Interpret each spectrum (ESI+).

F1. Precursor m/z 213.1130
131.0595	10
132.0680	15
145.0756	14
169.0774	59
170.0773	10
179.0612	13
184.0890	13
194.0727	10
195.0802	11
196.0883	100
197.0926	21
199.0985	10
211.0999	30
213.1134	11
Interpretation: Ion C12H13N4+, likely [M+H]+ of C12H12N4; structure open. Confidence 1.00. RT = 27 s.
Fragment ions: 131.0595 C8H7N2+ (loss of C4H6N2) | 145.0756 C9H9N2+ (loss of C3H4N2) | 169.0774 C11H9N2+ (loss of CH4N2) | 184.0890 C11H10N3+ (loss of CH3N) | 196.0883 C12H10N3+ (loss of NH3) | 199.0985 C11H11N4+ (loss of CH2) | 213.1134 C12H13N4+ precursor
Possible structures for C12H12N4 [M+H]+ (probability): 0.07 NC1=CC=C2C(N)=CC=C3C(N)=CC=C1N23 | 0.04 NC1=CC2=CC(N)=CC3=CC(N)=CC(=C1)N23 | 0.89 not listed

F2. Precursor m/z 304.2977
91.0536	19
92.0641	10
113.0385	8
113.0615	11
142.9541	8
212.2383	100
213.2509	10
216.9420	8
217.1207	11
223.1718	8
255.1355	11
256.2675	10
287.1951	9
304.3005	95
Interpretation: Ion formula C21H38N+; adduct and structure open. Class: Benzene and substituted derivatives. Confidence 0.93. RT = 382 s.
Fragment ions: 91.0536 C7H7+ | 212.2383 C14H30N+ (loss of C7H8) | 304.3005 C21H38N+ precursor

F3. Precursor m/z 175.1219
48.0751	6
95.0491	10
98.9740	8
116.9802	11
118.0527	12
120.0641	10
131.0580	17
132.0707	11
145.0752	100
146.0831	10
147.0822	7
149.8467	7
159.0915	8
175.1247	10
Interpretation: Ion C11H15N2+, likely [M+H]+ of C11H14N2; structure open. Confidence 0.95. RT = 139 s.
Fragment ions: 145.0752 C9H9N2+ (loss of C2H6) | 159.0915 C10H11N2+ (loss of CH4) | 175.1247 C11H15N2+ precursor
Possible structures for C11H14N2 [M+H]+ (probability): 0.24 2-Butyl-1H-benzimidazole, CCCCc1nc2ccccc2[nH]1 | 0.04 2-propyl-1H-indol-5-amine, CCCc1cc2cc(N)ccc2[nH]1 | 0.72 not listed

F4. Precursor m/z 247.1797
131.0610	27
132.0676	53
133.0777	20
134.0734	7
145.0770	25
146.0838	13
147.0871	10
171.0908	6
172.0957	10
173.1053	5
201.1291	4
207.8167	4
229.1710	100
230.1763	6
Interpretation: Ion C15H23N2O+, likely [M+H]+ of C15H22N2O; structure open. Confidence 0.93. RT = 241 s.
Fragment ions: 131.0610 C8H7N2+ | 133.0777 C8H9N2+ | 145.0770 C9H9N2+ | 173.1053 C11H13N2+ (loss of C4H10O) | 229.1710 C15H21N2+ (loss of H2O)

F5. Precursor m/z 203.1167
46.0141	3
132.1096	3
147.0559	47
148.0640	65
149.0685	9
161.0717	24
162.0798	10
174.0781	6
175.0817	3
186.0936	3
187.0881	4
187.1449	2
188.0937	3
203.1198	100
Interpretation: Ion C12H15N2O+, likely [M+H]+ of C12H14N2O; structure open. Class: Benzimidazoles. Confidence 0.89. RT = 222 s.
Fragment ions: 147.0559 C8H7N2O+ (loss of C4H8) | 161.0717 C9H9N2O+ (loss of C3H6) | 186.0936 C12H12NO+ (loss of NH3) | 187.0881 C11H11N2O+ (loss of CH4) | 203.1198 C12H15N2O+ precursor

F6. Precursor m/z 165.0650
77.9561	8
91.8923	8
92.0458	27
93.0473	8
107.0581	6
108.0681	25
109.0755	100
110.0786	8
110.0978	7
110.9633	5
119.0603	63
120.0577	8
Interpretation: Ion C8H9N2O2+, likely [M+H]+ of C8H8N2O2; structure open. Confidence 0.96. RT = 72 s.
Fragment ions: 109.0755 C6H9N2+ (loss of C2O2) | 119.0603 C7H7N2+ (loss of CH2O2)
Possible structures for C8H8N2O2 [M+H]+ (probability): 0.30 N-(2-formamidophenyl)formamide, O=CNc1ccccc1NC=O | 0.07 Nc1ccccc1NC(=O)C=O (in silico) | 0.03 3-hydroxy-3,4-dihydro-1H-quinoxalin-2-one, O=C1Nc2ccccc2NC1O | 0.60 not listed

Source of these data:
Acquired on: impact
Study design: Marine sea surface water and sea spray aerosol samples were collected over a period of weeks in a mesocosm-type study (CAICE). Surface water was extracted on C18 or carbon (CARB) solid-phase filters and compared with aerosol samples by LC-MS.
Extract: carbon solid-phase filter
Method: injection 20 uL
Material: sea surface water
Study: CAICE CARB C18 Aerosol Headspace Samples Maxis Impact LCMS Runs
Tags: CAICE
